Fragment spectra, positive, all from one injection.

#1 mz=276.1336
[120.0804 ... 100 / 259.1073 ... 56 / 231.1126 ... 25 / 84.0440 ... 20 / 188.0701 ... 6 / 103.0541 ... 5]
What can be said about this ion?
Ion formula C14H18N3O3+; adduct and structure open. (p = 1.00). RT = 89 s.
Peaks:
  84.0440 = C4H6NO+
  103.0541 = C8H7+
  120.0804 = C8H10N+
  188.0701 = C11H10NO2+ (C3H8N2O lost)
  231.1126 = C13H15N2O2+ (CH3NO lost)
  259.1073 = C14H15N2O3+ (NH3 lost)
Structure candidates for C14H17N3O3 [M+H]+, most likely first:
  Cyclo(S-Phe-S-Gln), NC(=O)CCC1NC(=O)C(Cc2ccccc2)NC1=O 0.30
  something else 0.70

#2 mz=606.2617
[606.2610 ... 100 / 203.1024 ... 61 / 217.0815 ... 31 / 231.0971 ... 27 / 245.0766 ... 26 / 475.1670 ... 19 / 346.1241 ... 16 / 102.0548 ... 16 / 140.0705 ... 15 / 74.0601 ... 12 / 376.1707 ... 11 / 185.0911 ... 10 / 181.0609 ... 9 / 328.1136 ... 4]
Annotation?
Likely formula C24H39N5O13 ([M+H]+, ion C24H40N5O13+). (p = 0.92). RT = 113 s.
Peaks:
  74.0601 = C3H8NO+
  102.0548 = C4H8NO2+
  140.0705 = C7H10NO2+
  181.0609 = C8H9N2O3+
  185.0911 = C8H13N2O3+
  203.1024 = C8H15N2O4+
  217.0815 = C8H13N2O5+
  231.0971 = C9H15N2O5+
  245.0766 = C9H13N2O6+
  328.1136 = C13H18N3O7+
  346.1241 = C13H20N3O8+
  376.1707 = C15H26N3O8+
  475.1670 = C18H27N4O11+
  606.2610 = C24H40N5O13+ precursor

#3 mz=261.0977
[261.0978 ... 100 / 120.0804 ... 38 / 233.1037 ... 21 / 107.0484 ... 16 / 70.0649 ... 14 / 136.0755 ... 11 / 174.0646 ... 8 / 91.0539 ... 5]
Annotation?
The ion is best explained as C12H13N4O3+. RT = 132 s.
Peaks:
  70.0649 = C4H8N+
  91.0539 = C7H7+
  107.0484 = C7H7O+
  120.0804 = C8H10N+
  136.0755 = C8H10NO+
  233.1037 = C11H13N4O2+ (CO lost)
  261.0978 = C12H13N4O3+ precursor

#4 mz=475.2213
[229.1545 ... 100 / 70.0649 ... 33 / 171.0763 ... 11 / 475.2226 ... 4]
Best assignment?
Ion formula C20H35N4O7S+; adduct and structure open. (p = 1.00). RT = 188 s.
Peaks:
  70.0649 = C4H8N+
  171.0763 = C7H11N2O3+
  229.1545 = C11H21N2O3+
  475.2226 = C20H35N4O7S+ precursor

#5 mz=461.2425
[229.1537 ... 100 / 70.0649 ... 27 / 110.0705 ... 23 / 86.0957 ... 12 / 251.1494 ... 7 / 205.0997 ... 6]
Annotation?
Ion formula C20H37N4O6S+; adduct and structure open. (p = 1.00). RT = 191 s.
Peaks:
  70.0649 = C4H8N+
  86.0957 = C5H12N+
  110.0705 = C5H8N3+
  229.1537 = C11H21N2O3+

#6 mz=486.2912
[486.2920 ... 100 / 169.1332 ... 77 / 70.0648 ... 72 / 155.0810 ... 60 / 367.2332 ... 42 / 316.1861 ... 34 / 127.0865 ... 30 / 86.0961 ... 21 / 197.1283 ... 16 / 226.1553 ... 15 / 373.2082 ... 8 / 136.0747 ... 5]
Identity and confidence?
Likely formula C22H39N5O7 ([M+H]+, ion C22H40N5O7+). (p = 0.97). RT = 198 s.
Peaks:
  70.0648 = C4H8N+
  86.0961 = C5H12N+
  127.0865 = C6H11N2O+
  136.0747 = C8H10NO+
  155.0810 = C7H11N2O2+
  169.1332 = C9H17N2O+
  197.1283 = C10H17N2O2+
  226.1553 = C11H20N3O2+
  316.1861 = C14H26N3O5+
  367.2332 = C18H31N4O4+
  373.2082 = C16H29N4O6+
  486.2920 = C22H40N5O7+ precursor

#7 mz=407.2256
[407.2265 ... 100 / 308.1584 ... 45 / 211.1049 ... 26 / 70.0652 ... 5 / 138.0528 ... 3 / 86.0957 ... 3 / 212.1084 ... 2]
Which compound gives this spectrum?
Likely formula C18H32N4O5 ([M+Na]+, ion C18H32N4NaO5+). Class: Polypeptides. (p = 0.99). RT = 201 s.
Peaks:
  70.0652 = C4H8N+
  86.0957 = C5H12N+
  138.0528 = C5H9NNaO2+
  211.1049 = C8H16N2NaO3+
  407.2265 = C18H32N4NaO5+ precursor
Structure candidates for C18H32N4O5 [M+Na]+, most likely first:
  CCC(C)C(N)C(=O)NCC(=O)N1CCCC1C(=O)NC(C(=O)O)C(C)C (in silico) 0.12
  CC(C)CC(N)C(=O)NCC(=O)N1CCCC1C(=O)NC(C(=O)O)C(C)C (in silico) 0.12
  something else 0.76

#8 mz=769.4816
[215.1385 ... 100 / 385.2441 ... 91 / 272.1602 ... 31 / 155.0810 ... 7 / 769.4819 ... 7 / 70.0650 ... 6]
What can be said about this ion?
Ion formula C36H65N8O10+; adduct and structure open. (p = 0.99). RT = 204 s.
Peaks:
  70.0650 = C4H8N+
  155.0810 = C7H11N2O2+
  215.1385 = C10H19N2O3+
  769.4819 = C36H65N8O10+ precursor

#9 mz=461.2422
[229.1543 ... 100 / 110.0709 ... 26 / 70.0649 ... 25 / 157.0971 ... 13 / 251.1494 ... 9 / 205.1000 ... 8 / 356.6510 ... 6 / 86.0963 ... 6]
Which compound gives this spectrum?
Likely formula C20H36N4O6S ([M+H]+, ion C20H37N4O6S+). (p = 0.98). RT = 211 s.
Peaks:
  70.0649 = C4H8N+
  86.0963 = C5H12N+
  110.0709 = C5H8N3+
  157.0971 = C7H13N2O2+
  229.1543 = C11H21N2O3+
Structure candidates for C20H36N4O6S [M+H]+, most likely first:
  CCC(C)C(NC(=O)C1CCCN1C(=O)C(CCSC)NC(=O)C(N)C(C)O)C(=O)O (in silico) 0.11
  CSCCC(NC(=O)C(N)C(C)O)C(=O)N1CCCC1C(=O)NC(CC(C)C)C(=O)O (in silico) 0.05
  something else 0.84

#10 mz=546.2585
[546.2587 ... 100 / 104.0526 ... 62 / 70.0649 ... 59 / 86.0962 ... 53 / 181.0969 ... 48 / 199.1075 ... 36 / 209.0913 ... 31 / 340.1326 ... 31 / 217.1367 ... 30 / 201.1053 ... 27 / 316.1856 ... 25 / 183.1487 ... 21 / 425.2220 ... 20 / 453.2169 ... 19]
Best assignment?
Likely formula C23H39N5O8S ([M+H]+, ion C23H40N5O8S+). (p = 0.90). RT = 212 s.
Peaks:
  70.0649 = C4H8N+
  86.0962 = C5H12N+
  104.0526 = C4H10NS+
  181.0969 = C9H13N2O2+
  183.1487 = C10H19N2O+
  199.1075 = C9H15N2O3+
  201.1053 = C9H17N2OS+
  209.0913 = C10H13N2O3+
  217.1367 = C10H21N2OS+
  316.1856 = C14H26N3O5+
  340.1326 = C15H22N3O4S+
  453.2169 = C21H33N4O5S+ (C2H7NO3 lost)
  546.2587 = C23H40N5O8S+ precursor

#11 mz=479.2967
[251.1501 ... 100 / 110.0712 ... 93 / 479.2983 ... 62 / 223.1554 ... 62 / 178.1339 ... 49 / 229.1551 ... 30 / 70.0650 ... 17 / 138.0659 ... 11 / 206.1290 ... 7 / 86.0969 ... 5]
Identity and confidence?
Ion formula C23H39N6O5+; adduct and structure open. (p = 1.00). RT = 214 s.
Peaks:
  70.0650 = C4H8N+
  86.0969 = C5H12N+
  110.0712 = C5H8N3+
  138.0659 = C6H8N3O+
  178.1339 = C10H16N3+
  206.1290 = C11H16N3O+
  223.1554 = C11H19N4O+
  229.1551 = C11H21N2O3+
  251.1501 = C12H19N4O2+
  479.2983 = C23H39N6O5+ precursor

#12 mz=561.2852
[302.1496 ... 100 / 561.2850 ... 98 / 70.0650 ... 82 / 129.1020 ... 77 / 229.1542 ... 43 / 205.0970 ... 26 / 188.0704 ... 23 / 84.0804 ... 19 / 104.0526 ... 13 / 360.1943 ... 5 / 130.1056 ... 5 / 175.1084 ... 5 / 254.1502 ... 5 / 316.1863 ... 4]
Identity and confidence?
Likely formula C27H40N6O5S ([M+H]+, ion C27H41N6O5S+). (p = 0.95). RT = 219 s.
Peaks:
  70.0650 = C4H8N+
  84.0804 = C5H10N+
  104.0526 = C4H10NS+
  129.1020 = C6H13N2O+
  188.0704 = C11H10NO2+
  205.0970 = C11H13N2O2+
  229.1542 = C11H21N2O3+
  254.1502 = C12H20N3O3+
  316.1863 = C14H26N3O5+
  561.2850 = C27H41N6O5S+ precursor
Structure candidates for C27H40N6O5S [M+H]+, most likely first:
  CSCCC(N)C(=O)NC(CCCCN)C(=O)N1CCCC1C(=O)NC(Cc1c[nH]c2ccccc12)C(=O)O (in silico) 0.20
  something else 0.80

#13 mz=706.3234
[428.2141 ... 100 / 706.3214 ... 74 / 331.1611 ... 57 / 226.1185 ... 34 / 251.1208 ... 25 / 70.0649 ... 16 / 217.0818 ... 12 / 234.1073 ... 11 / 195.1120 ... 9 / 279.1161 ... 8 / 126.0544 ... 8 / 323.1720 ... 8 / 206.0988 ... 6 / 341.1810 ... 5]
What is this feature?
Likely formula C32H47N7O9S ([M+H]+, ion C32H48N7O9S+). (p = 0.94). RT = 220 s.
Peaks:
  70.0649 = C4H8N+
  126.0544 = C6H8NO2+
  195.1120 = C10H15N2O2+
  226.1185 = C10H16N3O3+
  234.1073 = C8H16N3O5+
  251.1208 = C13H19N2OS+
  331.1611 = C13H23N4O6+
  706.3214 = C32H48N7O9S+ precursor
Structure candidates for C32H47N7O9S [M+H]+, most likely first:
  CSCCC(N)C(=O)NC(Cc1ccccc1)C(=O)N1CCCC1C(=O)N1CCCC1C(=O)NC(CCC(N)=O)C(=O)NC(CO)C(=O)O (in silico) 0.19
  something else 0.81

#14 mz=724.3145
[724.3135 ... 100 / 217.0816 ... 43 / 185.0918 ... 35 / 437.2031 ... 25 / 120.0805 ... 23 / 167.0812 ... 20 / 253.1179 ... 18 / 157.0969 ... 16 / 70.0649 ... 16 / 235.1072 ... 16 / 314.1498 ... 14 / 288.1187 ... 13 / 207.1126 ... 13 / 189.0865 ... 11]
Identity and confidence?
Likely formula C31H45N7O13 ([M+H]+, ion C31H46N7O13+). (p = 0.91). RT = 221 s.
Peaks:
  70.0649 = C4H8N+
  120.0805 = C8H10N+
  157.0969 = C7H13N2O2+
  167.0812 = C8H11N2O2+
  185.0918 = C8H13N2O3+
  189.0865 = C7H13N2O4+
  207.1126 = C11H15N2O2+
  217.0816 = C8H13N2O5+
  235.1072 = C12H15N2O3+
  314.1498 = C17H20N3O3+
  437.2031 = C20H29N4O7+
  724.3135 = C31H46N7O13+ precursor

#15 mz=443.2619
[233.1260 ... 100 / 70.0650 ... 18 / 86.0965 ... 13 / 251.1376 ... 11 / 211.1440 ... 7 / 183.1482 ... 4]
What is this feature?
Ion formula C22H36N4NaO4+; adduct and structure open. (p = 0.97). RT = 223 s.
Peaks:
  70.0650 = C4H8N+
  86.0965 = C5H12N+
  183.1482 = C10H19N2O+
  211.1440 = C11H19N2O2+
  233.1260 = C11H18N2NaO2+
  251.1376 = C13H19N2O3+

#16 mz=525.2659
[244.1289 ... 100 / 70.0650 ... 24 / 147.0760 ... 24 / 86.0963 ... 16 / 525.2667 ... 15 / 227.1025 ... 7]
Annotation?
Ion formula C23H37N6O8+; adduct and structure open. (p = 0.94). RT = 232 s.
Peaks:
  70.0650 = C4H8N+
  86.0963 = C5H12N+
  147.0760 = C5H11N2O3+
  244.1289 = C10H18N3O4+
  525.2667 = C23H37N6O8+ precursor

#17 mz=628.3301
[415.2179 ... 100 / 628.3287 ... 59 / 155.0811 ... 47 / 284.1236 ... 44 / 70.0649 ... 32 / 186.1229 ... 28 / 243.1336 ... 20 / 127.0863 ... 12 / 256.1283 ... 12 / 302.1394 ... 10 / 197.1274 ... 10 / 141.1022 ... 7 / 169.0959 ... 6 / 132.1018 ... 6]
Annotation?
Likely formula C27H45N7O10 ([M+H]+, ion C27H46N7O10+). (p = 0.92). RT = 233 s.
Peaks:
  70.0649 = C4H8N+
  127.0863 = C6H11N2O+
  132.1018 = C6H14NO2+
  141.1022 = C7H13N2O+
  155.0811 = C7H11N2O2+
  169.0959 = C8H13N2O2+
  186.1229 = C8H16N3O2+
  197.1274 = C10H17N2O2+
  256.1283 = C11H18N3O4+
  302.1394 = C18H16N5+
  415.2179 = C18H31N4O7+
  628.3287 = C27H46N7O10+ precursor

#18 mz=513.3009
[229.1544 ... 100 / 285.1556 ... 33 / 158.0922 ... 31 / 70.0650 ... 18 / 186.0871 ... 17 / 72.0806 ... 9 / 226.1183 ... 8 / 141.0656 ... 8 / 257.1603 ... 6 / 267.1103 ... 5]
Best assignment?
Likely formula C23H40N6O7 ([M+H]+, ion C23H41N6O7+). (p = 0.93). RT = 237 s.
Peaks:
  70.0650 = C4H8N+
  72.0806 = C4H10N+
  141.0656 = C6H9N2O2+
  158.0922 = C6H12N3O2+
  186.0871 = C7H12N3O3+
  226.1183 = C10H16N3O3+
  229.1544 = C11H21N2O3+
  257.1603 = C11H21N4O3+
  285.1556 = C12H21N4O4+
Structure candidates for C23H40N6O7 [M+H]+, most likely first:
  CCC(C)C(NC(=O)C1CCCN1C(=O)C(NC(=O)C(C)NC(=O)C(N)CC(N)=O)C(C)C)C(=O)O (in silico) 0.10
  CC(C)CC(NC(=O)C1CCCN1C(=O)C(NC(=O)C(C)NC(=O)C(N)CC(N)=O)C(C)C)C(=O)O (in silico) 0.04
  something else 0.86

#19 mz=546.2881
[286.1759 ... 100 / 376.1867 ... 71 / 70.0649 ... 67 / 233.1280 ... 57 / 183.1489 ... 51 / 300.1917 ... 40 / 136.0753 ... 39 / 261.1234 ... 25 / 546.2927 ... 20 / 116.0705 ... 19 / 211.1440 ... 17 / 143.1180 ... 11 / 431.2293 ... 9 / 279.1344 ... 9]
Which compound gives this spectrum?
Likely formula C27H39N5O7 ([M+H]+, ion C27H40N5O7+). (p = 0.99). RT = 240 s.
Peaks:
  70.0649 = C4H8N+
  116.0705 = C5H10NO2+
  136.0753 = C8H10NO+
  143.1180 = C7H15N2O+
  183.1489 = C10H19N2O+
  211.1440 = C11H19N2O2+
  233.1280 = C13H17N2O2+
  261.1234 = C14H17N2O3+
  279.1344 = C14H19N2O4+
  286.1759 = C13H24N3O4+
  300.1917 = C14H26N3O4+
  376.1867 = C19H26N3O5+
  546.2927 = C27H40N5O7+ precursor

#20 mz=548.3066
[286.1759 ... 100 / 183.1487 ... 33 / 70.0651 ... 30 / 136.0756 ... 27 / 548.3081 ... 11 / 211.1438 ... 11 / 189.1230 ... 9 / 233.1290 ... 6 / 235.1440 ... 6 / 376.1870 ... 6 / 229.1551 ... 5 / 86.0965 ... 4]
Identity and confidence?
Likely formula C27H41N5O7 ([M+H]+, ion C27H42N5O7+). (p = 0.98). RT = 242 s.
Peaks:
  70.0651 = C4H8N+
  86.0965 = C5H12N+
  136.0756 = C8H10NO+
  183.1487 = C10H19N2O+
  189.1230 = C8H17N2O3+
  211.1438 = C11H19N2O2+
  229.1551 = C11H21N2O3+
  235.1440 = C13H19N2O2+
  286.1759 = C13H24N3O4+
  548.3081 = C27H42N5O7+ precursor
Structure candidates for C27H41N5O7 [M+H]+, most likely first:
  CC(C)CC(NC(=O)C1CCCN1C(=O)C(NC(=O)C(N)Cc1ccc(O)cc1)C(C)C)C(=O)NCC(=O)O (in silico) 0.07
  CCC(C)C(NC(=O)C1CCCN1C(=O)C(NC(=O)C(N)Cc1ccc(O)cc1)C(C)C)C(=O)NCC(=O)O (in silico) 0.04
  something else 0.89

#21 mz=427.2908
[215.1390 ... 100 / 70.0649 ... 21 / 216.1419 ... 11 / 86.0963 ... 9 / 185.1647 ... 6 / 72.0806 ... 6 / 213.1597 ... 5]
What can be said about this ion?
Likely formula C21H38N4O5 ([M+H]+, ion C21H39N4O5+). (p = 0.99). RT = 246 s.
Peaks:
  70.0649 = C4H8N+
  72.0806 = C4H10N+
  86.0963 = C5H12N+
  185.1647 = C10H21N2O+
  213.1597 = C11H21N2O2+
  215.1390 = C10H19N2O3+
Structure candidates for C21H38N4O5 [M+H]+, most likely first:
  CC(C)CC(NC(=O)C(N)C(C)C)C(=O)N1CCCC1C(=O)NC(C(=O)O)C(C)C 0.15
  CCC(C)C(NC(=O)C(N)C(C)C)C(=O)N1CCCC1C(=O)NC(C(=O)O)C(C)C (in silico) 0.07
  something else 0.78

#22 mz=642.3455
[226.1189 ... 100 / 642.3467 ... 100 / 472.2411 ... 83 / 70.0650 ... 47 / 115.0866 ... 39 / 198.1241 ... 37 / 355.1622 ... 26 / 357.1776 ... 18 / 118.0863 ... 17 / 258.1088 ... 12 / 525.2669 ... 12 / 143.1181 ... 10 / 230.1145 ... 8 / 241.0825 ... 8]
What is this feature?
Likely formula C28H47N7O10 ([M+H]+, ion C28H48N7O10+). (p = 0.97). RT = 249 s.
Peaks:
  70.0650 = C4H8N+
  115.0866 = C5H11N2O+
  118.0863 = C5H12NO2+
  143.1181 = C7H15N2O+
  198.1241 = C9H16N3O2+
  226.1189 = C10H16N3O3+
  230.1145 = C10H12N7+
  241.0825 = C11H9N6O+
  355.1622 = C17H25NO7+•
  642.3467 = C28H48N7O10+ precursor

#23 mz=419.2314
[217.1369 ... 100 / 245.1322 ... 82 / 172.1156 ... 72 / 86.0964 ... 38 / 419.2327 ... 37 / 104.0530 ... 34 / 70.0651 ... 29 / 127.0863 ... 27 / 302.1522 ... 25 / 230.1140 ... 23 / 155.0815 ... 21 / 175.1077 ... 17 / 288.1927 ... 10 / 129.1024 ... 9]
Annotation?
Likely formula C18H34N4O5S ([M+H]+, ion C18H35N4O5S+). Class: Polypeptides. (p = 0.97). RT = 249 s.
Peaks:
  70.0651 = C4H8N+
  86.0964 = C5H12N+
  104.0530 = C4H10NS+
  127.0863 = C6H11N2O+
  129.1024 = C6H13N2O+
  155.0815 = C7H11N2O2+
  172.1156 = C9H18NS+
  175.1077 = C7H15N2O3+
  217.1369 = C10H21N2OS+
  245.1322 = C11H21N2O2S+
  302.1522 = C13H24N3O3S+
  419.2327 = C18H35N4O5S+ precursor
Structure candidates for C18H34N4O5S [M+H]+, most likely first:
  CSCCC(N)C(=O)NC(CC(C)C)C(=O)NCC(=O)NC(C(=O)O)C(C)C (in silico) 0.07
  CCC(C)C(NC(=O)C(N)CCSC)C(=O)NCC(=O)NC(C(=O)O)C(C)C (in silico) 0.05
  something else 0.88

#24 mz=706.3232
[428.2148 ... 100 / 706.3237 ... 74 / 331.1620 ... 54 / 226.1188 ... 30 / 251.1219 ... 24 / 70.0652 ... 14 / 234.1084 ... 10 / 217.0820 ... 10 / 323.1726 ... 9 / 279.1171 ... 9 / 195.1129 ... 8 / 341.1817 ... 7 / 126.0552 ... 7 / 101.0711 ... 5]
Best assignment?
Likely formula C32H47N7O9S ([M+H]+, ion C32H48N7O9S+). Class: Polypeptides. (p = 0.94). RT = 251 s.
Peaks:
  70.0652 = C4H8N+
  101.0711 = C4H9N2O+
  126.0552 = C6H8NO2+
  195.1129 = C10H15N2O2+
  226.1188 = C10H16N3O3+
  341.1817 = C15H25N4O5+
  706.3237 = C32H48N7O9S+ precursor
Structure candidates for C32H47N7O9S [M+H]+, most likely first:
  CSCCC(N)C(=O)NC(Cc1ccccc1)C(=O)N1CCCC1C(=O)N1CCCC1C(=O)NC(CCC(N)=O)C(=O)NC(CO)C(=O)O (in silico) 0.19
  something else 0.81

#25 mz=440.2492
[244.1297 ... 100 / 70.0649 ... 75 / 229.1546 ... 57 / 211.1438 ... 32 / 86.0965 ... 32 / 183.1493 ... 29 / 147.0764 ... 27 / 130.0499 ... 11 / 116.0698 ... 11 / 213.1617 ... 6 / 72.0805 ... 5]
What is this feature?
Likely formula C20H33N5O6 ([M+H]+, ion C20H34N5O6+). Class: Polypeptides. (p = 0.96). RT = 258 s.
Peaks:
  70.0649 = C4H8N+
  72.0805 = C4H10N+
  86.0965 = C5H12N+
  116.0698 = C5H10NO2+
  130.0499 = C5H8NO3+
  147.0764 = C5H11N2O3+
  183.1493 = C10H19N2O+
  211.1438 = C11H19N2O2+
  229.1546 = C11H21N2O3+
Structure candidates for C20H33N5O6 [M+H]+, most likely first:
  CC(C)C(NC(=O)C1CCCN1)C(=O)N1CCCC1C(=O)NC(CCC(N)=O)C(=O)O (in silico) 0.07
  CC(C)C(N)C(=O)N1CCCC1C(=O)N1CCCC1C(=O)NC(CCC(N)=O)C(=O)O (in silico) 0.03
  something else 0.90

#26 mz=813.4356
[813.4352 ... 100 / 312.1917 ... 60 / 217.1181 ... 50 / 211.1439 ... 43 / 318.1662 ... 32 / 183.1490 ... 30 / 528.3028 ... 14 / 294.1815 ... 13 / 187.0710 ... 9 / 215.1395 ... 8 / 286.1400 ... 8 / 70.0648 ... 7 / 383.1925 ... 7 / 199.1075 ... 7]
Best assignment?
Likely formula C36H60N8O13 ([M+H]+, ion C36H61N8O13+). (p = 0.95). RT = 265 s.
Peaks:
  70.0648 = C4H8N+
  183.1490 = C10H19N2O+
  187.0710 = C7H11N2O4+
  199.1075 = C9H15N2O3+
  211.1439 = C11H19N2O2+
  215.1395 = C10H19N2O3+
  294.1815 = C15H24N3O3+
  528.3028 = C24H42N5O8+
  813.4352 = C36H61N8O13+ precursor

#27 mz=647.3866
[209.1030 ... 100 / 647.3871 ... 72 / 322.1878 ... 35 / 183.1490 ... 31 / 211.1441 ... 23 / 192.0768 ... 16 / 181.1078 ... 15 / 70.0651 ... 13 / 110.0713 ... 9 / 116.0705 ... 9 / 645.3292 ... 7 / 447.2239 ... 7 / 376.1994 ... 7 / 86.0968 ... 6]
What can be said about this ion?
Likely formula C31H50N8O7 ([M+H]+, ion C31H51N8O7+). (p = 0.95). RT = 279 s.
Peaks:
  70.0651 = C4H8N+
  86.0968 = C5H12N+
  110.0713 = C5H8N3+
  116.0705 = C5H10NO2+
  181.1078 = C8H13N4O+
  183.1490 = C10H19N2O+
  192.0768 = C9H10N3O2+
  209.1030 = C9H13N4O2+
  211.1441 = C11H19N2O2+
  447.2239 = C22H31N4O6+
  647.3871 = C31H51N8O7+ precursor

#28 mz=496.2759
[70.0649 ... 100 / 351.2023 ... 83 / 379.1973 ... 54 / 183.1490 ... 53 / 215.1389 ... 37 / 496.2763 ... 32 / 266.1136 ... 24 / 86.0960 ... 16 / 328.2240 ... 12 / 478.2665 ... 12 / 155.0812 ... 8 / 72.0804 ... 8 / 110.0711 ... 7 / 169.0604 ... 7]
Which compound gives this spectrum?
Likely formula C23H37N5O7 ([M+H]+, ion C23H38N5O7+). (p = 0.91). RT = 289 s.
Peaks:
  70.0649 = C4H8N+
  72.0804 = C4H10N+
  86.0960 = C5H12N+
  110.0711 = C5H8N3+
  155.0812 = C7H11N2O2+
  169.0604 = C7H9N2O3+
  183.1490 = C10H19N2O+
  215.1389 = C10H19N2O3+
  266.1136 = C12H16N3O4+
  351.2023 = C17H27N4O4+
  379.1973 = C18H27N4O5+
  478.2665 = C23H36N5O6+ (H2O lost)
  496.2763 = C23H38N5O7+ precursor
Structure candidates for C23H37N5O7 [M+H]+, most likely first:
  CCC(C)C(NC(=O)C1CCCN1C(=O)CNC(=O)C1CCC(=O)N1)C(=O)NC(C(=O)O)C(C)C (in silico) 0.08
  CC(C)CC(NC(=O)C1CCCN1C(=O)CNC(=O)C1CCC(=O)N1)C(=O)NC(C(=O)O)C(C)C (in silico) 0.06
  something else 0.86

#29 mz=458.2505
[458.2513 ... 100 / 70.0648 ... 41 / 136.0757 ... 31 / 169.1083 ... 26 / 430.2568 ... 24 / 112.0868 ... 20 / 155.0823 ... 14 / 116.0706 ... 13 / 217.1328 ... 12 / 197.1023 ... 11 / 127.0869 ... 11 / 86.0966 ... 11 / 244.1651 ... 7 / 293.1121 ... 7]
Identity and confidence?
Likely formula C22H31N7O4 ([M+H]+, ion C22H32N7O4+). Class: Carboxylic acids and derivatives. (p = 0.91). RT = 290 s.
Peaks:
  70.0648 = C4H8N+
  86.0966 = C5H12N+
  112.0868 = C5H10N3+
  116.0706 = C5H10NO2+
  127.0869 = C6H11N2O+
  136.0757 = C8H10NO+
  169.1083 = C7H13N4O+
  197.1023 = C8H13N4O2+
  217.1328 = C13H17N2O+
  244.1651 = C11H22N3O3+
  293.1121 = C12H15N5O4+•
  430.2568 = C21H32N7O3+ (CO lost)
  458.2513 = C22H32N7O4+ precursor
Structure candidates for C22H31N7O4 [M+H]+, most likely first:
  N=C(N)NCCCC1NC(=O)C(Cc2ccccc2)NC(=O)C2CCCN2C(=O)CNC1=O (in silico) 0.07
  N=C(N)NCCCC1NC(=O)CNC(=O)C2CCCN2C(=O)C(Cc2ccccc2)NC1=O (in silico) 0.06
  something else 0.87

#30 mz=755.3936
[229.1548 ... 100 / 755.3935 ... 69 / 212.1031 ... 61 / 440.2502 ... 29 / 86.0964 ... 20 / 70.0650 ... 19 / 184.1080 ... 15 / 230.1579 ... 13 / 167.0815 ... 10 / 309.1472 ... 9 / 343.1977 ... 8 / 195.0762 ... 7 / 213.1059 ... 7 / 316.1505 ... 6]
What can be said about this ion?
Likely formula C33H54N8O12 ([M+H]+, ion C33H55N8O12+). (p = 0.96). RT = 291 s.
Peaks:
  70.0650 = C4H8N+
  86.0964 = C5H12N+
  167.0815 = C8H11N2O2+
  184.1080 = C8H14N3O2+
  195.0762 = C9H11N2O3+
  212.1031 = C9H14N3O3+
  229.1548 = C11H21N2O3+
  309.1472 = C20H21O3+
  440.2502 = C20H34N5O6+
  755.3935 = C33H55N8O12+ precursor

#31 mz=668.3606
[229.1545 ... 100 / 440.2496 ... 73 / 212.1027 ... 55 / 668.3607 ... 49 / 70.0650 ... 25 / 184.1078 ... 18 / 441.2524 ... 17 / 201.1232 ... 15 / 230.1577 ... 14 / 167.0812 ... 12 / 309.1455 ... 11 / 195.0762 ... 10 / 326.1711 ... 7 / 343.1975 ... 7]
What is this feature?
Likely formula C30H49N7O10 ([M+H]+, ion C30H50N7O10+). (p = 0.99). RT = 294 s.
Peaks:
  70.0650 = C4H8N+
  167.0812 = C8H11N2O2+
  184.1078 = C8H14N3O2+
  195.0762 = C9H11N2O3+
  201.1232 = C9H17N2O3+
  212.1027 = C9H14N3O3+
  229.1545 = C11H21N2O3+
  309.1455 = C16H17N6O+
  343.1975 = C15H27N4O5+
  668.3607 = C30H50N7O10+ precursor

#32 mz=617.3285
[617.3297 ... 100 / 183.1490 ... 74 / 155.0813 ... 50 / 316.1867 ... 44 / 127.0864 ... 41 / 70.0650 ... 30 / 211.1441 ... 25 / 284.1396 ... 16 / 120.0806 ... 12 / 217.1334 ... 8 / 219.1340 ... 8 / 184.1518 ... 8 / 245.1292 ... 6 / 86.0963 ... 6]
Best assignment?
Likely formula C30H44N6O8 ([M+H]+, ion C30H45N6O8+). Class: Polypeptides. (p = 0.99). RT = 299 s.
Peaks:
  70.0650 = C4H8N+
  86.0963 = C5H12N+
  120.0806 = C8H10N+
  127.0864 = C6H11N2O+
  155.0813 = C7H11N2O2+
  183.1490 = C10H19N2O+
  211.1441 = C11H19N2O2+
  217.1334 = C13H17N2O+
  284.1396 = C16H18N3O2+
  316.1867 = C14H26N3O5+
  617.3297 = C30H45N6O8+ precursor
Structure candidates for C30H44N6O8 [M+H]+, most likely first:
  CC(C)CC(NC(=O)C1CCCN1C(=O)C(Cc1ccccc1)NC(=O)C1CCCN1C(=O)CN)C(=O)NC(CO)C(=O)O (in silico) 0.08
  CCC(C)C(NC(=O)C1CCCN1C(=O)C(Cc1ccccc1)NC(=O)C1CCCN1C(=O)CN)C(=O)NC(CO)C(=O)O (in silico) 0.08
  something else 0.84

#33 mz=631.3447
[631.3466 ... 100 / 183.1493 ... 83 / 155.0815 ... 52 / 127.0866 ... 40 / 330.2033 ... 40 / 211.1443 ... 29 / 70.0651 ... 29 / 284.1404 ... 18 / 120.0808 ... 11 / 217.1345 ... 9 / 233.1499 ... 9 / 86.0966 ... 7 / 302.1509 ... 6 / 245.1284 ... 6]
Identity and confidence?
Likely formula C31H46N6O8 ([M+H]+, ion C31H47N6O8+). Class: Polypeptides. (p = 0.98). RT = 302 s.
Peaks:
  70.0651 = C4H8N+
  86.0966 = C5H12N+
  120.0808 = C8H10N+
  127.0866 = C6H11N2O+
  155.0815 = C7H11N2O2+
  183.1493 = C10H19N2O+
  211.1443 = C11H19N2O2+
  245.1284 = C14H17N2O2+
  284.1404 = C18H20O3+•
  631.3466 = C31H47N6O8+ precursor

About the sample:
Mass spectrometer: impact II
Medium: LB
Extract: solid-phase extraction
Run type: medium control
Time: 48 h
Dataset: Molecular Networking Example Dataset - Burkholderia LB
